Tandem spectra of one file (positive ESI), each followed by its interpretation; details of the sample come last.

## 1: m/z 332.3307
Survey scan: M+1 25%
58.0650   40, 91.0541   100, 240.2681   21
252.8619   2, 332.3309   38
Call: Benzyl-dimethyl-tetradecylammonium, CCCCCCCCCCCCCC[N+](C)(C)Cc1ccccc1 or a close isomer (C23H42N, [M]+). Likely class: Benzene and substituted derivatives. Retention time: 10.5 min. Collision energy 50.
Annotated peaks: 332.3309: C23H42N+ precursor; 240.2681: C16H34N+; 91.0541: C7H7+; 58.0650: C3H8N+
Chance of each structure for C23H42N [M]+: Benzyl-dimethyl-tetradecylammonium, CCCCCCCCCCCCCC[N+](C)(C)Cc1ccccc1 (0.96); something else (0.04)

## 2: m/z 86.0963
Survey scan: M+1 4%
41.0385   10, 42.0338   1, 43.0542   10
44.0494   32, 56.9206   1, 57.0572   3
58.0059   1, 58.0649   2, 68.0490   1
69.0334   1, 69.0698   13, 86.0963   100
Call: The ion is C5H12N+. Possibly formed in the source. Retention time: 10.5 min. Collision energy 50.
Annotated peaks: 86.0963: C5H12N+ precursor; 69.0698: C5H9+; 58.0649: C3H8N+; 44.0494: C2H6N+; 43.0542: C3H7+; 41.0385: C3H5+

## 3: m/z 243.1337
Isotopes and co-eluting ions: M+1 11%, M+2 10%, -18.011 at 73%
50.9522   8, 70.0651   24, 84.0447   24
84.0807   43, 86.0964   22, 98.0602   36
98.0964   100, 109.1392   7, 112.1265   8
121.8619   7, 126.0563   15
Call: The ion is C11H19N2O4+. Retention time: 10.5 min. Collision energy 50.
Annotated peaks: 98.0964: C6H12N+; 98.0602: C5H8NO+; 86.0964: C5H12N+; 84.0807: C5H10N+; 84.0447: C4H6NO+; 70.0651: C4H8N+

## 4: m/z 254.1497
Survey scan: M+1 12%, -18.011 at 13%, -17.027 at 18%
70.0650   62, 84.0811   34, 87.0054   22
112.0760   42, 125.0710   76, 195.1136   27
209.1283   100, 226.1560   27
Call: The ion is C12H20N3O3+. Likely class: Carboxylic acids and derivatives. Retention time: 10.5 min. Collision energy 50.
Annotated peaks: 209.1283: C11H17N2O2+; 195.1136: C10H15N2O2+; 125.0710: C6H9N2O+; 112.0760: C6H10NO+; 84.0811: C5H10N+; 70.0650: C4H8N+

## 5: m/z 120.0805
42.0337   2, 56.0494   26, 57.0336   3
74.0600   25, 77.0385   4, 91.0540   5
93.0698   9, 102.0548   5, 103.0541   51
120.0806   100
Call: The ion is C8H10N+. Possibly formed in the source. Retention time: 10.5 min. Collision energy 50.
Annotated peaks: 120.0806: C8H10N+ precursor; 103.0541: C8H7+; 93.0698: C7H9+; 91.0540: C7H7+; 77.0385: C6H5+; 56.0494: C3H6N+; 42.0337: C2H4N+

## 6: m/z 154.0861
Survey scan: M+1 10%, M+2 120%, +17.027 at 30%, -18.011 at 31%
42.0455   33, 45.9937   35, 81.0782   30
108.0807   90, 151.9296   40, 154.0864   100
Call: The ion is C8H12NO2+. Retention time: 10.5 min. Collision energy 50.
Annotated peaks: 154.0864: C8H12NO2+ precursor; 108.0807: C7H10N+

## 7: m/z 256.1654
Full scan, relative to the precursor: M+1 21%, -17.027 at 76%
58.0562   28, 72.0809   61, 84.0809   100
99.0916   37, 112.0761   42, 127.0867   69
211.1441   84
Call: The ion is C12H22N3O3+. Likely class: Carboxylic acids and derivatives. Retention time: 10.5 min. Collision energy 50.
Annotated peaks: 211.1441: C11H19N2O2+; 127.0867: C6H11N2O+; 112.0761: C6H10NO+; 99.0916: C5H11N2+; 84.0809: C5H10N+; 72.0809: C4H10N+

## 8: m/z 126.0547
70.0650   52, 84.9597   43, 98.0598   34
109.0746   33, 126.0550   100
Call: The ion is C6H8NO2+. Retention time: 10.5 min. Collision energy 50.
Annotated peaks: 126.0550: C6H8NO2+ precursor; 98.0598: C5H8NO+; 70.0650: C4H8N+

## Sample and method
Acquired on: Thermo Orbitrap Exploris 240
Run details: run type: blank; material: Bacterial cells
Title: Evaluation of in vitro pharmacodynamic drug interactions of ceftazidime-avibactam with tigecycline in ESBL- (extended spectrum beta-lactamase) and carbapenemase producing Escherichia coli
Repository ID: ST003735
